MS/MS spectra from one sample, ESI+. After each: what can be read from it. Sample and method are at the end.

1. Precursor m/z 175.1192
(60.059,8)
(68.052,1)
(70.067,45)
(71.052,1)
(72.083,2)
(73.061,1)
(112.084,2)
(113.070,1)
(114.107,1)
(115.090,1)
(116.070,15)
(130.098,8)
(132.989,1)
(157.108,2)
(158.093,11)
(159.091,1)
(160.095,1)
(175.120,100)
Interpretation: C6H14N4O2, seen as [M+H]+. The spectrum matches Arginine, N=C(N)NCCCC(N)C(=O)O (MSI level 2). RT = 174 s.
Peak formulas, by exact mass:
113.070 C5H9N2O+ (CH6N2O lost)
116.070 C5H10NO2+ (piece *CCCC(N)C(=O)O)
130.098 C5H12N3O+ (CH3NO lost)
157.108 C6H13N4O+ (H2O lost)
158.093 C6H12N3O2+ (NH3 lost)
175.120 C6H15N4O2+ (precursor)

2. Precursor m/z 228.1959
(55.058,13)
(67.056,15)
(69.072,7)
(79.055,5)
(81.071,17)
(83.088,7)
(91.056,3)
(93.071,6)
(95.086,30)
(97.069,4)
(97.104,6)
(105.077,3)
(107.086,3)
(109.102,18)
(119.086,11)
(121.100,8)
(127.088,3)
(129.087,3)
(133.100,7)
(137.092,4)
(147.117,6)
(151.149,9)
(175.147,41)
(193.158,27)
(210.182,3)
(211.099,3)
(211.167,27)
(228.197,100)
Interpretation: The ion is C13H26NO2+. Likely class: Fatty Acyls. RT = 184 s.
Peak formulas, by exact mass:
79.055 C6H7+ (C7H19NO2 lost)
95.086 C7H11+ (C6H15NO2 lost)
107.086 C8H11+ (C5H15NO2 lost)
109.102 C8H13+ (C5H13NO2 lost)
119.086 C9H11+ (C4H15NO2 lost)
147.117 C11H15+ (C2H11NO2 lost)
151.149 C11H19+ (C2H7NO2 lost)
175.147 C13H19+ (2 H2O + NH3 lost)
193.158 C13H21O+ (H2O + NH3 lost)
228.197 C13H26NO2+ (precursor)

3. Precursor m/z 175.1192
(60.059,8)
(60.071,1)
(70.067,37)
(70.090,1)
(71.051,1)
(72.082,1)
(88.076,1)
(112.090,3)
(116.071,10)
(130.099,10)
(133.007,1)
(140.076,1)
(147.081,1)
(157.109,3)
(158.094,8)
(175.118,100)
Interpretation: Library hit: Arginine; C6H14N4O2; [M+H]+; NC(CCCNC(=N)N)C(=O)O. RT = 263 s.
Peak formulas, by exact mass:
72.082 C4H10N+ (C2H5N3O2 lost)
116.071 C5H10NO2+ (piece *CCCC(N)C(=O)O)
157.109 C6H13N4O+ (H2O lost)
175.118 C6H15N4O2+ (precursor)

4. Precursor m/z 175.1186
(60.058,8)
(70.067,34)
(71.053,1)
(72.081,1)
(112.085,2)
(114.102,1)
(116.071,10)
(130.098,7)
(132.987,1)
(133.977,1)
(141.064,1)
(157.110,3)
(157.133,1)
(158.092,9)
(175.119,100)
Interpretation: [M+H]+ of Arginine (C6H14N4O2); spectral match. N=C(N)NCCCC(N)C(=O)O. RT = 289 s.
Peak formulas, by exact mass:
72.081 C4H10N+ (C2H5N3O2 lost)
114.102 C5H12N3+ (CH3NO2 lost)
116.071 C5H10NO2+ (piece *CCCC(N)C(=O)O)
130.098 C5H12N3O+ (CH3NO lost)
158.092 C6H12N3O2+ (NH3 lost)
175.119 C6H15N4O2+ (precursor)

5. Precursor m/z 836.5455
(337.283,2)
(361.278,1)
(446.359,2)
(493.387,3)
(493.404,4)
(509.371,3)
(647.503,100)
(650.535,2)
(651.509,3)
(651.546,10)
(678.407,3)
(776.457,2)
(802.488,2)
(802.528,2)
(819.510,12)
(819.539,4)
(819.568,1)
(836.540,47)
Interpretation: phosphatidylglycerol (or its isomer BMP); PG 40:8; C46H75O10P; [M+NH4]+. RT = 301 s.
Peak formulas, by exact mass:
651.546 C40H76O4P+ (C6H3NO6 lost)
836.540 C46H79NO10P+ (precursor)

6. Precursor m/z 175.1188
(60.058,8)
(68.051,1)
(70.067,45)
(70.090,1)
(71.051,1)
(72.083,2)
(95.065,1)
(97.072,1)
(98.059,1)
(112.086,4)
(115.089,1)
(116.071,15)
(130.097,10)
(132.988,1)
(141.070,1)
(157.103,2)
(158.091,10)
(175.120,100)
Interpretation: [M+H]+ of Arginine (C6H14N4O2); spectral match. C(N)(CCCNC(=N)N)C(=O)O. RT = 309 s.
Peak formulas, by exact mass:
112.086 C5H10N3+ (CH5NO2 lost)
116.071 C5H10NO2+ (piece *CCCC(N)C(=O)O)
130.097 C5H12N3O+ (CH3NO lost)
175.120 C6H15N4O2+ (precursor)

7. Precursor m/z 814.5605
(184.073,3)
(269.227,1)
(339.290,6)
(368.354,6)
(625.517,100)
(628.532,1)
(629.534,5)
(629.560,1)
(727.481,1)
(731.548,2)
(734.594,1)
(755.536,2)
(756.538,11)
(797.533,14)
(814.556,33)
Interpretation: PG 38:5, C44H77O10P, [M+NH4]+; phosphatidylglycerol (or its isomer BMP) by its class-specific fragments. Only the total of carbons and double bonds is known. RT = 334 s.
Peak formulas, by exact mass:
339.290 C21H39O3+
368.354 C23H46NO2+
629.534 C37H73O7+ (C7H8NO3P lost)
797.533 C44H78O10P+ (NH3 lost)
814.556 C44H81NO10P+ (precursor)

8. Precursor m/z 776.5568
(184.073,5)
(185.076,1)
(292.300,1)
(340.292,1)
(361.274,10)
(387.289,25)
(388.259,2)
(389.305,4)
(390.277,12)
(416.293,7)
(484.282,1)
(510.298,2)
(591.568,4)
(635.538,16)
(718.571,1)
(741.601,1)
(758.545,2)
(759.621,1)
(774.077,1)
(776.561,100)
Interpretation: The ion is C45H79NO7P+. RT = 413 s.
Peak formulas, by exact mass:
184.073 C5H15NO4P+
361.274 C23H37O3+
387.289 C25H39O3+
388.259 C20H39NO4P+
389.305 C25H41O3+
484.282 C25H43NO6P+
510.298 C27H45NO6P+
591.568 C39H75O3+ (C6H4NO4P lost)
758.545 C45H77NO6P+ (H2O lost)
776.561 C45H79NO7P+ (precursor)

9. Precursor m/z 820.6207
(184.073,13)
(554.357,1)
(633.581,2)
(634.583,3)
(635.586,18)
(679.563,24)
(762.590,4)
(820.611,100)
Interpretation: Level 3: PC O-40:6 | C48H86NO7P | [M+H]+. RT = 423 s.
Peak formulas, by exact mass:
184.073 C5H15NO4P+
633.581 C41H77O4+ (C7H10NO3P lost)
762.590 C46H83O6P+•

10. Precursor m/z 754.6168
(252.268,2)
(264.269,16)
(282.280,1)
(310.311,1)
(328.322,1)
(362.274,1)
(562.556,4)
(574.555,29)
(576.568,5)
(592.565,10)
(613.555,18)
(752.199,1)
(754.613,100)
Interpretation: Lipid: HexCer 18:1;O2/20:1 (C44H83NO8, [M+H]+). RT = 432 s.
Peak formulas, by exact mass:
252.268 C17H34N+
264.269 C18H34N+
328.322 C20H42NO2+
562.556 C37H72NO2+ (C7H12O6 lost)
574.555 C38H72NO2+ (C6H12O6 lost)
576.568 C42H72+•
592.565 C38H74NO3+ (C6H10O5 lost)
613.555 C41H73O3+ (C3H11NO5 lost)
754.613 C44H84NO8+ (precursor)

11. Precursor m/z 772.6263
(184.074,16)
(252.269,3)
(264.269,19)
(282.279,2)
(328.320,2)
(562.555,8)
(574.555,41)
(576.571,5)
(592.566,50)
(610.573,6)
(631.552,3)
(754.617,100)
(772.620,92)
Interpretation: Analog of HexCer 35:1;O2; mass difference +58.0419, +C3H6O. Likely C44H85NO9, observed as [M+H]+. The scaffold is a hypothesis. RT = 433 s.
Peak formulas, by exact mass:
252.269 C17H34N+
264.269 C18H34N+
282.279 C18H36NO+
328.320 C20H42NO2+
562.555 C37H72NO2+
574.555 C38H72NO2+ (C6H14O7 lost)
576.571 C38H74NO2+ (C6H12O7 lost)
592.566 C38H74NO3+ (C6H12O6 lost)
754.617 C44H84NO8+ (H2O lost)

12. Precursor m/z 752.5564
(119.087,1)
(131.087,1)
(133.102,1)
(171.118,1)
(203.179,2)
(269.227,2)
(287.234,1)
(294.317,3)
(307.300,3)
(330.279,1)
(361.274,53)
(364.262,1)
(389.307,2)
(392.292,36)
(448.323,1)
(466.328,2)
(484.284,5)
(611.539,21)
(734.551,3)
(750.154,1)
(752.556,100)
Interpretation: [M+H]+ of PE O-38:5, C43H78NO7P. RT = 440 s.
Peak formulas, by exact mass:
203.179 C15H23+
294.317 C20H40N+
307.300 C21H39O+
361.274 C23H37O3+
484.284 C25H43NO6P+
611.539 C41H71O3+ (C2H8NO4P lost)
734.551 C43H77NO6P+ (H2O lost)
752.556 C43H79NO7P+ (precursor)

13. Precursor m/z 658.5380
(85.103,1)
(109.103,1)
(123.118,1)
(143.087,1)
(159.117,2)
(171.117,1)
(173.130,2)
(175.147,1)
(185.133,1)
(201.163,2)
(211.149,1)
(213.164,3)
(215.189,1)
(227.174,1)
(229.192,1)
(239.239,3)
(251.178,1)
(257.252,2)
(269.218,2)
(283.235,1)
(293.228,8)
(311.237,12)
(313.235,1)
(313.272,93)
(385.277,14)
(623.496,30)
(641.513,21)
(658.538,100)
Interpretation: The ion is C41H72NO5+. RT = 448 s.
Peak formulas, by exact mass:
293.228 C22H29+
311.237 C22H31O+
313.272 C19H37O3+
641.513 C41H69O5+ (NH3 lost)
658.538 C41H72NO5+ (precursor)

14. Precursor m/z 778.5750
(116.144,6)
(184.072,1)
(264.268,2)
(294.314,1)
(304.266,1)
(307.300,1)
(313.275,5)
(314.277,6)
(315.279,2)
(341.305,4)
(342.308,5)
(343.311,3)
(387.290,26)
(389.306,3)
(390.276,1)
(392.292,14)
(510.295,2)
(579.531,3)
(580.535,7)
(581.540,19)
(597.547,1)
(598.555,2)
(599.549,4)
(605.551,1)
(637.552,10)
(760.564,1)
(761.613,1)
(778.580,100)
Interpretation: Ion C45H81NO7P+, likely [M+H]+ of C45H80NO7P; structure open. RT = 454 s.
Peak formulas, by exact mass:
116.144 C7H18N+
184.072 C5H15NO4P+
264.268 C18H34N+
313.275 C19H37O3+
341.305 C21H41O3+
387.290 C25H39O3+
389.306 C25H41O3+
390.276 C20H41NO4P+
392.292 C20H43NO4P+
510.295 C27H45NO6P+
598.555 C40H72NO2+ (C5H9O5P lost)
778.580 C45H81NO7P+ (precursor)

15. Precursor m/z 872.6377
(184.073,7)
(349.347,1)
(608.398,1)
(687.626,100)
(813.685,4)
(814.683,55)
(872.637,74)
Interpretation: Fragments are those of a phosphatidylserine. Mass fits PS 42:2, C48H90NO10P, as [M+H]+. RT = 459 s.
Peak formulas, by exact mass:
687.626 C45H83O4+ (C3H8NO6P lost)
872.637 C48H91NO10P+ (precursor)

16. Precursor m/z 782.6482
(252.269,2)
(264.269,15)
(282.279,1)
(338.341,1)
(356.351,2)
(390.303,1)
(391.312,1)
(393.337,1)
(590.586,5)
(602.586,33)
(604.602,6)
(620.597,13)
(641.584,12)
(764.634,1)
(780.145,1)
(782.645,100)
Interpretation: Fragments are those of a hexosylceramide. Mass fits HexCer 18:1;O2/22:1, C46H87NO8, as [M+H]+. RT = 466 s.
Peak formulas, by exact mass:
252.269 C17H34N+
264.269 C18H34N+
356.351 C22H46NO2+
590.586 C39H76NO2+ (C7H12O6 lost)
602.586 C40H76NO2+ (C6H12O6 lost)
604.602 C40H78NO2+ (C6H10O6 lost)
620.597 C40H78NO3+ (C6H10O5 lost)
641.584 C43H77O3+ (C3H11NO5 lost)
782.645 C46H88NO8+ (precursor)

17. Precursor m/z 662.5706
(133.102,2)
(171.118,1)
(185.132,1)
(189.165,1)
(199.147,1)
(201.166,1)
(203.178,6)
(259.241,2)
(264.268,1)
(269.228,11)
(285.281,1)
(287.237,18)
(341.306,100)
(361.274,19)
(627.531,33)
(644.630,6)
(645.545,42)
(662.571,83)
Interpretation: Lipid: DG 18:0_20:4 (C41H72O5, [M+NH4]+). RT = 488 s.
Peak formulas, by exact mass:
269.228 C20H29+
287.237 C20H31O+
341.306 C21H41O3+
361.274 C23H37O3+
627.531 C41H71O4+ (H2O + NH3 lost)
645.545 C41H73O5+ (NH3 lost)
662.571 C41H76NO5+ (precursor)

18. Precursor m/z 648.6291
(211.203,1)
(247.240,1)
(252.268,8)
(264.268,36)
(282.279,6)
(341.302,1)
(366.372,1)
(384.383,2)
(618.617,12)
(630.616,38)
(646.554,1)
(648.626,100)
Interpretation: [M+H]+ of Cer 18:1;O2/24:1, C42H81NO3 (rule-based lipid annotation). RT = 494 s.
Peak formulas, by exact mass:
252.268 C17H34N+
264.268 C18H34N+
282.279 C18H36NO+
384.383 C24H50NO2+
618.617 C41H80NO2+ (CH2O lost)
630.616 C42H80NO2+ (H2O lost)
648.626 C42H82NO3+ (precursor)

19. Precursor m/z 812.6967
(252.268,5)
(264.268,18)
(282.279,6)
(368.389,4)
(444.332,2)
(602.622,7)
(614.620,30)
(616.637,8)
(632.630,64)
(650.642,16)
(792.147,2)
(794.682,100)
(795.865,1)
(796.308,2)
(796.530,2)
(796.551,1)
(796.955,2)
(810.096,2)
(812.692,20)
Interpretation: The ion is C48H94NO8+. RT = 501 s.
Peak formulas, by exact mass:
252.268 C17H34N+
264.268 C18H34N+
282.279 C18H36NO+
602.622 C41H80NO+
614.620 C42H80NO+ (C6H14O7 lost)
616.637 C42H82NO+ (C6H12O7 lost)
632.630 C42H82NO2+ (C6H12O6 lost)
650.642 C42H84NO3+ (C6H10O5 lost)
794.682 C48H92NO7+ (H2O lost)
812.692 C48H94NO8+ (precursor)

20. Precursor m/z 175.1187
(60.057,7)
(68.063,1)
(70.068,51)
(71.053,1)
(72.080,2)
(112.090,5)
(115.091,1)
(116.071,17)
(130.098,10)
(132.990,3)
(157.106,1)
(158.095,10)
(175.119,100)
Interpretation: C6H14N4O2, seen as [M+H]+. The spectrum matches Arginine, N(CCCC(N)C(=O)O)C(=N)N (MSI level 2). RT = 526 s.
Peak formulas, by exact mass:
72.080 C4H10N+ (C2H5N3O2 lost)
116.071 C5H10NO2+ (piece *CCCC(N)C(=O)O)
130.098 C5H12N3O+ (CH3NO lost)
175.119 C6H15N4O2+ (precursor)

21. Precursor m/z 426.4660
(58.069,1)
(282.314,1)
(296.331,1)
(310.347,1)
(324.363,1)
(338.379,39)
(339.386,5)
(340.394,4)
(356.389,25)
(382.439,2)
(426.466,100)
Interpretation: The ion is C28H60NO+. RT = 565 s.
Peak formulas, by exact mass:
338.379 C23H48N+ (C5H12O lost)
340.394 C23H50N+ (C5H10O lost)
356.389 C23H50NO+ (C5H10 lost)
382.439 C26H56N+ (C2H4O lost)
426.466 C28H60NO+ (precursor)

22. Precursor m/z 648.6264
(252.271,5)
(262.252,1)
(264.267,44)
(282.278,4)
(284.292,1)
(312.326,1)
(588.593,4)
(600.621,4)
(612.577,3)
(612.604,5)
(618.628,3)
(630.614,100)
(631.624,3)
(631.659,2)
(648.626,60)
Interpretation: [M+H]+ of Cer 18:1;O2/24:1, C42H81NO3 (rule-based lipid annotation). RT = 590 s.
Peak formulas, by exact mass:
612.604 C42H78NO+ (2 H2O lost)
630.614 C42H80NO2+ (H2O lost)
648.626 C42H82NO3+ (precursor)

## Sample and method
Organism: Mus musculus
This injection: strain: C57BL/6; material: dorsal root ganglia; treatment: high-fat diet plus streptozotocin; time: 24 weeks of age
Study: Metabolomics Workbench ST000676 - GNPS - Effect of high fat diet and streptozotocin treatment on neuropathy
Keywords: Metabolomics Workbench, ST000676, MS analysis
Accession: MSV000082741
